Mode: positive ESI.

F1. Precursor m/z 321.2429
    107.0863:283 (C8H11+)
    119.0847:113 (C9H11+)
    120.0902:122
    121.0992:188 (C9H13+)
    131.0863:163 (C10H11+)
    149.1302:146
    159.1124:161
    161.1331:199 (C12H17+)
    171.1197:150
    209.1519:192 (C13H21O2+)
    217.1434:300
    257.1869:188 (C18H25O+)
    263.2000:122 (C17H27O2+)
    275.2003:1000 (C18H27O2+)
    277.2030:155
    303.2289:473 (C20H31O2+)
    304.2275:179
    321.2443:450 (C20H33O3+ (precursor))
-> Composition C20H33O3+; not identified further. RT = 7.5 min

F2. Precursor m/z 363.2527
    131.0853:75 (C10H11+)
    135.0788:66
    234.1602:348
    235.1631:55
    247.1655:93 (C14H24NaO2+)
    259.2027:62
    263.1570:79
    265.1646:62
    274.1522:71
    275.1609:1000 (C15H24NaO3+)
    276.1642:256
    293.2076:86
    343.2227:72
    345.2402:96 (C20H34NaO3+)
    346.2399:125
    361.1894:57
    361.2314:154
    363.2495:558 (C20H36NaO4+ (precursor))
-> C20H36NaO4+; most likely C20H36O4 as [M+Na]+. No structure assigned. RT = 8.0 min

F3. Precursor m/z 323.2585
    95.0496:105 (C6H7O+)
    109.0981:105
    123.1149:159 (C9H15+)
    135.1134:208
    147.1176:189 (C11H15+)
    149.1328:180 (C11H17+)
    151.1597:105
    153.0910:217 (C9H13O2+)
    173.1397:105
    175.1503:109
    193.1572:105 (C13H21O+)
    199.1319:219 (C11H19O3+)
    231.2059:183
    277.2145:1000 (C18H29O2+)
    278.2161:259
    281.1901:105
    305.2460:154 (C20H33O2+)
    323.2612:214 (C20H35O3+ (precursor))
-> Composition C20H35O3+; not identified further. RT = 8.0 min

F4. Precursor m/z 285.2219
    99.0852:119
    123.1158:339 (C9H15+)
    141.0925:117
    145.0873:152
    149.1357:194
    151.1085:246
    165.1626:190 (C12H21+)
    187.1505:113
    189.1620:784 (C14H21+)
    190.1677:204
    197.1467:146
    207.1752:1000 (C14H23O+)
    243.2320:226
    253.2133:184
    254.2213:135
    267.2107:305 (C20H27+)
    268.2169:166
    285.2232:810 (C20H29O+ (precursor))
-> Composition C20H29O+; not identified further. RT = 9.5 min

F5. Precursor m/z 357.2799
    119.0854:116 (C9H11+)
    121.0994:114 (C9H13+)
    129.0700:107 (C10H9+)
    131.0845:237 (C10H11+)
    143.0841:100 (C11H11+)
    159.1186:106 (C12H15+)
    161.1326:244 (C12H17+)
    169.0999:106 (C13H13+)
    175.1410:136
    185.1320:134 (C14H17+)
    187.1498:170 (C14H19+)
    199.1465:102 (C15H19+)
    215.1790:285 (C16H23+)
    269.2268:252 (C20H29+)
    293.2256:198 (C22H29+)
    311.2369:316 (C22H31O+)
    312.2377:113
    357.2779:1000 (C24H37O2+ (precursor))
-> Composition C24H37O2+; not identified further. Likely class: Fatty Acyls. RT = 9.8 min

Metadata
Organism or sample type: Cyanobacteria
Mass spectrometer: maXis
Preparation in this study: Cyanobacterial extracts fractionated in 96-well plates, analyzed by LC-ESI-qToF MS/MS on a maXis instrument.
Method: LC-ESI-qToF MS/MS, maXis
Project: Cyanobacteria
